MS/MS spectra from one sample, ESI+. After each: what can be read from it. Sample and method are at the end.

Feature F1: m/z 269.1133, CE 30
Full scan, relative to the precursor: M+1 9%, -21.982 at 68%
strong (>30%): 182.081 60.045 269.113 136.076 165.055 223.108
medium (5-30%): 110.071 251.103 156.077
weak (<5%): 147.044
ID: Neutral formula C12H16N2O5 ([M+H]+); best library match Ser-Tyr, SMILES c1cc(CC(NC(=O)C(N)CO)C(=O)O)ccc1O. RT = 433 s.
Fragment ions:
  60.045 C2H6NO+
  136.076 C8H10NO+ tyrosine immonium
  147.044 C9H7O2+ loss of C3H10N2O3
  165.055 C9H9O3+ loss of C3H8N2O2
  182.081 C9H12NO3+ loss of C3H5NO2
  223.108 C11H15N2O3+ loss of CH2O2
  251.103 C12H15N2O4+ loss of H2O
  269.113 precursor

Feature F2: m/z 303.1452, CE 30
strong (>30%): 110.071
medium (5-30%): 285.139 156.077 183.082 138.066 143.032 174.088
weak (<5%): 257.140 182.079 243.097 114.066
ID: No annotation. RT = 437 s

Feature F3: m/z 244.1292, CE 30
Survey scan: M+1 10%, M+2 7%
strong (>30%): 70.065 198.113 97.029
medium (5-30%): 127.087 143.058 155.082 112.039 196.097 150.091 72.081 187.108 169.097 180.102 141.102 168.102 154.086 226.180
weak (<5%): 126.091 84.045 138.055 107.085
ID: Likely formula C10H17N3O4 ([M+H]+, ion C10H18N3O4+). RT = 436 s.
Fragment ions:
  70.065 C4H8N+ loss of C6H10N2O4
  72.081 C4H10N+ loss of C6H8N2O4
  97.029 C5H5O2+ loss of C5H13N3O2
  112.039 C5H6NO2+ loss of C5H12N2O2
  127.087 C6H11N2O+ loss of C4H7NO3
  141.102 C7H13N2O+ loss of C3H5NO3
  150.091 C9H12NO+ loss of CH6N2O3
  154.086 C8H12NO2+ loss of C2H6N2O2
  155.082 C7H11N2O2+ loss of C3H7NO2
  168.102 C9H14NO2+ loss of CH4N2O2
  169.097 C8H13N2O2+ loss of C2H5NO2
  187.108 C8H15N2O3+ loss of C2H3NO

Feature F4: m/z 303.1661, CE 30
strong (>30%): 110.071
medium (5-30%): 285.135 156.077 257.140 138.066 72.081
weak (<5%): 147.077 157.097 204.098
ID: Likely formula C12H22N4O5 ([M+H]+, ion C12H23N4O5+). RT = 430 s.
Fragment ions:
  72.081 C4H10N+
  110.071 C5H8N3+ loss of C7H15NO5
  138.066 C6H8N3O+ loss of C6H15NO4
  147.077 C5H11N2O3+ loss of C7H12N2O2
  156.077 C6H10N3O2+ loss of C6H13NO3
  157.097 C7H13N2O2+ loss of C5H10N2O3

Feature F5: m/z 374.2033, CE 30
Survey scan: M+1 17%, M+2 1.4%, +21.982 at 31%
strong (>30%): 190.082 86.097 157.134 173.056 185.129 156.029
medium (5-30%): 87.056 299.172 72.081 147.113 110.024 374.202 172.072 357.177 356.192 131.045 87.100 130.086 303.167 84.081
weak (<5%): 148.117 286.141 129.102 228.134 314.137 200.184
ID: Likely formula C15H27N5O6 ([M+H]+, ion C15H28N5O6+). Likely class: Polypeptides. RT = 430 s.
Fragment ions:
  72.081 C4H10N+
  84.081 C5H10N+
  86.097 C5H12N+
  87.056 C3H7N2O+
  110.024 C5H4NO2+
  129.102 C6H13N2O+
  130.086 C6H12NO2+
  131.045 C4H7N2O3+
  147.113 C6H15N2O2+
  156.029 C6H6NO4+
  157.134 C8H17N2O+
  172.072 C6H10N3O3+
  173.056 C6H9N2O4+
  185.129 C9H17N2O2+ loss of C6H11N3O4
  190.082 C6H12N3O4+ loss of C9H16N2O2
  299.172 C13H23N4O4+ loss of C2H5NO2
  303.167 C12H23N4O5+ loss of C3H5NO
  356.192 C15H26N5O5+ loss of H2O
  357.177 C15H25N4O6+ loss of NH3
  374.202 precursor

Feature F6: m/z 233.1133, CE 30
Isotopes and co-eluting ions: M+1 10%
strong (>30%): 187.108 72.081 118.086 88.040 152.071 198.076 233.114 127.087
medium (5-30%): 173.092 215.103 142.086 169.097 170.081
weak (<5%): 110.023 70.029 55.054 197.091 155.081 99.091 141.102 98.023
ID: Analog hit: aspartylleucine | CC(C)CC(NC(=O)C(N)CC(=O)O)C(=O)O | [M+H]+ | delta -14.0157 | -CH2. Formula C9H16N2O5, [M+H]+. Probably one CH2 fewer (demethylated form or lower homolog); the site is not known. The link is tentative. RT = 441 s.
Fragment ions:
  55.054 C4H7+ loss of C5H10N2O5
  70.029 C3H4NO+ loss of C6H13NO4
  72.081 C4H10N+ loss of C5H7NO5
  88.040 C3H6NO2+ loss of C6H11NO3
  98.023 C4H4NO2+ loss of C5H13NO3
  99.091 C5H11N2+ loss of C4H6O5
  110.023 C5H4NO2+ loss of C4H13NO3
  118.086 C5H12NO2+ loss of C4H5NO3
  127.087 C6H11N2O+ loss of C3H6O4
  141.102 C7H13N2O+ loss of C2H4O4
  142.086 C7H12NO2+ loss of C2H5NO3
  152.071 C8H10NO2+ loss of CH7NO3
  155.081 C7H11N2O2+ loss of C2H6O3
  169.097 C8H13N2O2+ loss of CH2O2 + H2O
  170.081 C8H12NO3+ loss of CH5NO2
  173.092 C7H13N2O3+ loss of C2H4O2
  187.108 C8H15N2O3+ loss of CH2O2
  198.076 C9H12NO4+ loss of H2O + NH3
  215.103 C9H15N2O4+ loss of H2O
  233.114 precursor

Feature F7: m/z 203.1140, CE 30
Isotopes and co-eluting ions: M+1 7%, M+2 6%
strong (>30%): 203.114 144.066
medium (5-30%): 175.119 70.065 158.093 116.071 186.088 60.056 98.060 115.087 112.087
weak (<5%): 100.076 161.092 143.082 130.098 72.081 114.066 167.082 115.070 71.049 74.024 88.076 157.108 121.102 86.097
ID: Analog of C4:0 N-Acyl Arginine (CCCC(=O)NC(CCCN=C(N)N)C(=O)O); mass difference -42.0470, -C3H6. Likely C7H14N4O3, observed as [M+H]+. The scaffold is a hypothesis. RT = 435 s.
Fragment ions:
  70.065 C4H8N+ loss of C3H7N3O3
  71.049 C4H7O+ loss of C3H8N4O2
  72.081 C4H10N+ loss of C3H5N3O3
  74.024 C2H4NO2+ loss of C5H11N3O
  88.076 C4H10NO+ loss of C3H5N3O2
  98.060 C5H8NO+ loss of C2H7N3O2
  100.076 C5H10NO+ loss of C2H5N3O2
  112.087 C5H10N3+ loss of C2H5NO3
  115.087 C5H11N2O+ loss of C2H4N2O2
  116.071 C5H10NO2+ loss of C2H5N3O
  130.098 C5H12N3O+ loss of C2H3NO2
  143.082 C6H11N2O2+ loss of CH4N2O
  144.066 C6H10NO3+ loss of CH5N3
  157.108 C6H13N4O+ loss of CH2O2
  158.093 C6H12N3O2+ loss of CH3NO
  161.092 C6H13N2O3+ loss of CH2N2
  175.119 C6H15N4O2+ loss of CO
  186.088 C7H12N3O3+ loss of NH3
  203.114 precursor

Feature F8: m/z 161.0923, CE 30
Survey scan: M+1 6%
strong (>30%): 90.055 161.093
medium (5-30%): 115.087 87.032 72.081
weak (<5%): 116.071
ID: The ion is C6H13N2O3+. RT = 438 s.
Fragment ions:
  72.081 C4H10N+ loss of C2H3NO3
  90.055 C3H8NO2+ loss of C3H5NO
  115.087 C5H11N2O+ loss of CH2O2
  116.071 C5H10NO2+ loss of CH3NO
  161.093 precursor

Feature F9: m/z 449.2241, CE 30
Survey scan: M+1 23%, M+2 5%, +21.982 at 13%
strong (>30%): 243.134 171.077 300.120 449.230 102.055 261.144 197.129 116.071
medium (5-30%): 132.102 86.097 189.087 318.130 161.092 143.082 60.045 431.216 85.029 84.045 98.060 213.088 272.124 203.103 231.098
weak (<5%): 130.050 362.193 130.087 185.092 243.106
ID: Likely formula C18H32N4O9 ([M+H]+, ion C18H33N4O9+). RT = 433 s.
Candidates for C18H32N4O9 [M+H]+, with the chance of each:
  CC(C)CC(NC(=O)C(CCC(=O)O)NC(=O)C(NC(=O)C(N)CO)C(C)O)C(=O)O (in silico), p=12%
  CCC(C)C(NC(=O)C(CCC(=O)O)NC(=O)C(NC(=O)C(N)CO)C(C)O)C(=O)O (in silico), p=3%
  none of these, p=85%
Fragment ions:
  60.045 C2H6NO+
  84.045 C4H6NO+
  85.029 C4H5O2+
  86.097 C5H12N+
  98.060 C5H8NO+
  102.055 C4H8NO2+
  116.071 C5H10NO2+
  130.050 C5H8NO3+
  132.102 C6H14NO2+
  143.082 C6H11N2O2+
  161.092 C6H13N2O3+
  171.077 C7H11N2O3+
  189.087 C7H13N2O4+
  197.129 C10H17N2O2+
  203.103 C8H15N2O4+
  213.088 C9H13N2O4+
  231.098 C9H15N2O5+
  243.134 C11H19N2O4+
  261.144 C11H21N2O5+ loss of C7H12N2O4
  272.124 C11H18N3O5+ loss of C7H15NO4
  300.120 C12H18N3O6+ loss of C6H15NO3
  318.130 C12H20N3O7+ loss of C6H13NO2
  362.193 C15H28N3O7+ loss of C3H5NO2

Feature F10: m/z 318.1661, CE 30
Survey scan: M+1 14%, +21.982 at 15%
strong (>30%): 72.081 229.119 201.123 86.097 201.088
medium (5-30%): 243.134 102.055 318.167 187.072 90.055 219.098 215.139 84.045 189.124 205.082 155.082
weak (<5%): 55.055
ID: Likely formula C13H23N3O6 ([M+H]+, ion C13H24N3O6+). RT = 433 s.
Fragment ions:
  55.055 C4H7+
  72.081 C4H10N+
  84.045 C4H6NO+
  86.097 C5H12N+
  90.055 C3H8NO2+
  102.055 C4H8NO2+
  155.082 C7H11N2O2+ loss of C6H13NO4
  187.072 C7H11N2O4+ loss of C6H13NO2
  189.124 C8H17N2O3+ loss of C5H7NO3
  201.088 C8H13N2O4+ loss of C5H11NO2
  201.123 C9H17N2O3+ loss of C4H7NO3
  205.082 C7H13N2O5+ loss of C6H11NO
  215.139 C10H19N2O3+ loss of C3H5NO3
  219.098 C8H15N2O5+ loss of C5H9NO
  229.119 C10H17N2O4+ loss of C3H7NO2
  243.134 C11H19N2O4+ loss of C2H5NO2
  318.167 precursor

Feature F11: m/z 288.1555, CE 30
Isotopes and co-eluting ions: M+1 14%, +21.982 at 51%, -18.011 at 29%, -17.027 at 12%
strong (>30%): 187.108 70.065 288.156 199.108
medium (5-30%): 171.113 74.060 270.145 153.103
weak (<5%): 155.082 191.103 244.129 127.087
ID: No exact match. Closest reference: H-thr-pro-oh, CC(O)C(N)C(=O)N1CCCC1C(=O)O ([M+H]+ 217.1183), shifted by +71.0371 (+C3H5NO). Likely C12H21N3O5, observed as [M+H]+. The formula is firmer than the structure. RT = 429 s.
Fragment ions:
  70.065 C4H8N+
  74.060 C3H8NO+
  127.087 C6H11N2O+ loss of C6H11NO4
  153.103 C8H13N2O+ loss of C4H9NO4
  155.082 C7H11N2O2+ loss of C5H11NO3
  171.113 C8H15N2O2+ loss of C4H7NO3
  187.108 C8H15N2O3+ loss of C4H7NO2
  199.108 C9H15N2O3+ loss of C3H7NO2
  270.145 C12H20N3O4+ loss of H2O
  288.156 precursor

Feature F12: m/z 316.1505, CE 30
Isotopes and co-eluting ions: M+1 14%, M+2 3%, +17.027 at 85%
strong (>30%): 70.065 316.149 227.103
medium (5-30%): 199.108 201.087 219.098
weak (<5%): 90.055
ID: Likely formula C13H21N3O6 ([M+H]+, ion C13H22N3O6+). RT = 440 s.
Candidates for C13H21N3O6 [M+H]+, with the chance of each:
  Pro-Glu-Ala, CC(NC(=O)C(CCC(=O)O)NC(=O)C1CCCN1)C(=O)O, p=48%
  none of these, p=52%
Fragment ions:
  70.065 C4H8N+
  199.108 C9H15N2O3+ loss of C4H7NO3
  201.087 C8H13N2O4+ loss of C5H9NO2
  219.098 C8H15N2O5+ loss of C5H7NO
  227.103 C10H15N2O4+ loss of C3H7NO2
  316.149 precursor

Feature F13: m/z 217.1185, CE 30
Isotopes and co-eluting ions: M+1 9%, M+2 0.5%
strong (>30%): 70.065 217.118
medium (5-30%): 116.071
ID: Likely formula C9H16N2O4 ([M+H]+, ion C9H17N2O4+). RT = 438 s.
Candidates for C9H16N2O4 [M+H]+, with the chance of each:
  prolylthreonine, CC(O)C(NC(=O)C1CCCN1)C(=O)O, p=47%
  H-thr-pro-oh, CC(O)C(N)C(=O)N1CCCC1C(=O)O, p=4%
  none of these, p=49%
Fragment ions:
  70.065 C4H8N+ loss of C5H9NO4
  116.071 C5H10NO2+ loss of C4H7NO2
  217.118 precursor

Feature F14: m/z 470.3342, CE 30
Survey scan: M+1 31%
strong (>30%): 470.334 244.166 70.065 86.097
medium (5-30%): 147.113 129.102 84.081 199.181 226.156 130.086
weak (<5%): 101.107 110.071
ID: The ion is C23H44N5O5+. RT = 435 s.
Fragment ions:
  70.065 C4H8N+
  84.081 C5H10N+
  86.097 C5H12N+
  101.107 C5H13N2+
  129.102 C6H13N2O+
  130.086 C6H12NO2+
  147.113 C6H15N2O2+
  199.181 C11H23N2O+
  226.156 C11H20N3O2+
  244.166 C11H22N3O3+
  470.334 precursor

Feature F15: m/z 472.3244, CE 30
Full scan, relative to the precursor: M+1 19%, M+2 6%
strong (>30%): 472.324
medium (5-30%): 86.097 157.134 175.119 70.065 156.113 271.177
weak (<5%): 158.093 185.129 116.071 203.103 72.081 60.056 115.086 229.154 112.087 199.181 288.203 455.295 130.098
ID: Likely formula C21H41N7O5 ([M+H]+, ion C21H42N7O5+). Likely class: Polypeptides. RT = 434 s.
Fragment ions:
  70.065 C4H8N+
  72.081 C4H10N+
  86.097 C5H12N+
  112.087 C5H10N3+
  115.086 C5H11N2O+
  116.071 C5H10NO2+
  130.098 C5H12N3O+
  156.113 C7H14N3O+
  157.134 C8H17N2O+
  158.093 C6H12N3O2+
  175.119 C6H15N4O2+
  185.129 C9H17N2O2+
  199.181 C11H23N2O+
  203.103 C8H15N2O4+
  229.154 C11H21N2O3+
  271.177 C12H23N4O3+
  288.203 C12H26N5O3+ loss of C9H16N2O2
  472.324 precursor

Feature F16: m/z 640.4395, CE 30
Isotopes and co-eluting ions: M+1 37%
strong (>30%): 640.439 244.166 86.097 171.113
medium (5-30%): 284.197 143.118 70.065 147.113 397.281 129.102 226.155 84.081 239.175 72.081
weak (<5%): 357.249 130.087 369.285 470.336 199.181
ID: Likely formula C31H57N7O7 ([M+H]+, ion C31H58N7O7+). RT = 431 s.
Fragment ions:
  70.065 C4H8N+
  72.081 C4H10N+
  84.081 C5H10N+
  86.097 C5H12N+
  129.102 C6H13N2O+
  130.087 C6H12NO2+
  143.118 C7H15N2O+
  147.113 C6H15N2O2+
  171.113 C8H15N2O2+
  199.181 C11H23N2O+
  226.155 C11H20N3O2+
  239.175 C13H23N2O2+
  244.166 C11H22N3O3+
  284.197 C14H26N3O3+
  357.249 C17H33N4O4+
  397.281 C20H37N4O4+
  640.439 precursor

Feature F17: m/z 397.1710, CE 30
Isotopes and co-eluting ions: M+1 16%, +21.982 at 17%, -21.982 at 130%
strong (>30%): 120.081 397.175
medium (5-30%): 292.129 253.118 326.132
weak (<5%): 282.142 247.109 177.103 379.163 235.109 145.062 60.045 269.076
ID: Likely formula C17H24N4O7 ([M+H]+, ion C17H25N4O7+). Likely class: Polypeptides. RT = 434 s.
Candidates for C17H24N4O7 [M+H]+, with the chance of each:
  NCC(=O)NC(CO)C(=O)NC(Cc1ccccc1)C(=O)NC(CO)C(=O)O (in silico), p=22%
  none of these, p=78%
Fragment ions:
  120.081 C8H10N+
  177.103 C10H13N2O+
  253.118 C12H17N2O4+ loss of C5H8N2O3
  292.129 C14H18N3O4+ loss of C3H7NO3
  397.175 precursor

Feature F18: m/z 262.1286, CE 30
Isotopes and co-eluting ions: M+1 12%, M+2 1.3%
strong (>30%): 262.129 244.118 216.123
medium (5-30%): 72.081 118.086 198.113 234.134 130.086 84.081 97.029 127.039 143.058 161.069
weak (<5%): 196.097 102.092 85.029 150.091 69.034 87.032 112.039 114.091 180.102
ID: The ion is C11H20NO6+. Likely class: Carboxylic acids and derivatives. RT = 442 s.
Fragment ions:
  69.034 C4H5O+ loss of C7H15NO5
  72.081 C4H10N+ loss of C7H10O6
  84.081 C5H10N+ loss of C6H10O6
  85.029 C4H5O2+ loss of C7H15NO4
  97.029 C5H5O2+ loss of C6H15NO4
  102.092 C5H12NO+ loss of C6H8O5
  112.039 C5H6NO2+ loss of C6H14O4
  114.091 C6H12NO+ loss of C5H8O5
  118.086 C5H12NO2+ loss of C6H8O4
  127.039 C6H7O3+ loss of C5H13NO3
  130.086 C6H12NO2+ loss of C5H8O4
  150.091 C9H12NO+ loss of C2H8O5
  196.097 C10H14NO3+ loss of CH6O3
  198.113 C10H16NO3+ loss of CH2O2 + H2O
  216.123 C10H18NO4+ loss of CH2O2
  234.134 C10H20NO5+ loss of CO
  244.118 C11H18NO5+ loss of H2O
  262.129 precursor

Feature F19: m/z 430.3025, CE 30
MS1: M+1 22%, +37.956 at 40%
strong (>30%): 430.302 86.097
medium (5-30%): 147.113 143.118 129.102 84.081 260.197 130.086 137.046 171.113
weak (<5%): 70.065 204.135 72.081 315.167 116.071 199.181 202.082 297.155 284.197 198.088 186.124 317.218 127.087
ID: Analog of isoleucylisoleucyllysine (CCC(C)C(N)C(=O)NC(C(=O)NC(CCCCN)C(=O)O)C(C)CC); mass difference +57.0215, +C2H3NO. So [M+H]+ of C20H39N5O5. Treat the relationship as a lead only. RT = 431 s.
Fragment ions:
  70.065 C4H8N+
  72.081 C4H10N+
  84.081 C5H10N+
  86.097 C5H12N+
  116.071 C5H10NO2+
  127.087 C6H11N2O+
  129.102 C6H13N2O+
  130.086 C6H12NO2+
  143.118 C7H15N2O+
  147.113 C6H15N2O2+
  186.124 C8H16N3O2+
  199.181 C11H23N2O+
  204.135 C8H18N3O3+
  260.197 C12H26N3O3+ loss of C8H14N2O2
  284.197 C14H26N3O3+ loss of C6H14N2O2
  317.218 C14H29N4O4+ loss of C6H11NO
  430.302 precursor

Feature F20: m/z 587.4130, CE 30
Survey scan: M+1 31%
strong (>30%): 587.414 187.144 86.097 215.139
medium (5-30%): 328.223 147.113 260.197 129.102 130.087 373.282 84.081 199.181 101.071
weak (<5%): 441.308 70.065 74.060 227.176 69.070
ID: Likely formula C28H54N6O7 ([M+H]+, ion C28H55N6O7+). RT = 440 s.
Fragment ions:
  70.065 C4H8N+
  74.060 C3H8NO+
  84.081 C5H10N+
  86.097 C5H12N+
  101.071 C4H9N2O+
  129.102 C6H13N2O+
  130.087 C6H12NO2+
  147.113 C6H15N2O2+
  187.144 C9H19N2O2+
  199.181 C11H23N2O+
  215.139 C10H19N2O3+
  260.197 C12H26N3O3+
  328.223 C16H30N3O4+
  373.282 C18H37N4O4+
  441.308 C22H41N4O5+ loss of C6H14N2O2
  587.414 precursor

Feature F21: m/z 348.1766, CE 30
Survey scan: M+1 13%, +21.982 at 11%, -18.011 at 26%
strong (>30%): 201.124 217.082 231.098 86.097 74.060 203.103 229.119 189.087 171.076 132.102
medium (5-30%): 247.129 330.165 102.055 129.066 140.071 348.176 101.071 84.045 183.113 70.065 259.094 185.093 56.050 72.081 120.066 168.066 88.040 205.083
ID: Likely formula C14H25N3O7 ([M+H]+, ion C14H26N3O7+). RT = 432 s.
Fragment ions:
  56.050 C3H6N+
  70.065 C4H8N+
  72.081 C4H10N+
  74.060 C3H8NO+
  84.045 C4H6NO+
  86.097 C5H12N+
  88.040 C3H6NO2+
  101.071 C4H9N2O+
  102.055 C4H8NO2+
  120.066 C4H10NO3+
  129.066 C5H9N2O2+
  132.102 C6H14NO2+
  140.071 C7H10NO2+
  168.066 C8H10NO3+ loss of C6H16N2O4
  171.076 C7H11N2O3+ loss of C7H15NO4
  183.113 C9H15N2O2+ loss of C5H11NO5
  185.093 C8H13N2O3+ loss of C6H13NO4
  189.087 C7H13N2O4+ loss of C7H13NO3
  201.124 C9H17N2O3+ loss of C5H9NO4
  203.103 C8H15N2O4+ loss of C6H11NO3
  205.083 C7H13N2O5+ loss of C7H13NO2
  217.082 C8H13N2O5+ loss of C6H13NO2
  229.119 C10H17N2O4+ loss of C4H9NO3
  231.098 C9H15N2O5+ loss of C5H11NO2
  247.129 C10H19N2O5+ loss of C4H7NO2
  348.176 precursor

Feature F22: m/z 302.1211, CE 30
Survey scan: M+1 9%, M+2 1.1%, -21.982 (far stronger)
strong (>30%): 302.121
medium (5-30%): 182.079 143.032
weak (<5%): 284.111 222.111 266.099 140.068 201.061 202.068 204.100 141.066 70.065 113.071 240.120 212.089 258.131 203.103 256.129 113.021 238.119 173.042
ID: Likely formula C11H21NO7 ([M+Na]+, ion C11H21NNaO7+). RT = 441 s.
Candidates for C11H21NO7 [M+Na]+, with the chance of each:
  CC(C)C(NC(C=O)C(O)C(O)C(O)CO)C(=O)O, p=13%
  N-(1-deoxy-fructopyranos-1-yl)-valine betaine, CC(C)C(NCC1(O)OCC(O)C(O)C1O)C(=O)O, p=5%
  none of these, p=82%
Fragment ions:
  70.065 C4H8N+
  113.021 C3H6NaO3+ loss of C8H15NO4
  140.068 C5H11NNaO2+ loss of C6H10O5
  143.032 C4H8NaO4+ loss of C7H13NO3
  182.079 C7H13NNaO3+ loss of C4H8O4
  202.068 C6H13NNaO5+ loss of C5H8O2
  212.089 C8H15NNaO4+ loss of C3H6O3
  222.111 C10H17NNaO3+ loss of CH4O4
  240.120 C10H19NNaO4+ loss of CH2O3
  258.131 C10H21NNaO5+ loss of CO2
  284.111 C11H19NNaO6+ loss of H2O
  302.121 precursor

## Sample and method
Instrument: Thermo Q Exactive HF hybrid Orbitrap
Run type: pooled QC
Run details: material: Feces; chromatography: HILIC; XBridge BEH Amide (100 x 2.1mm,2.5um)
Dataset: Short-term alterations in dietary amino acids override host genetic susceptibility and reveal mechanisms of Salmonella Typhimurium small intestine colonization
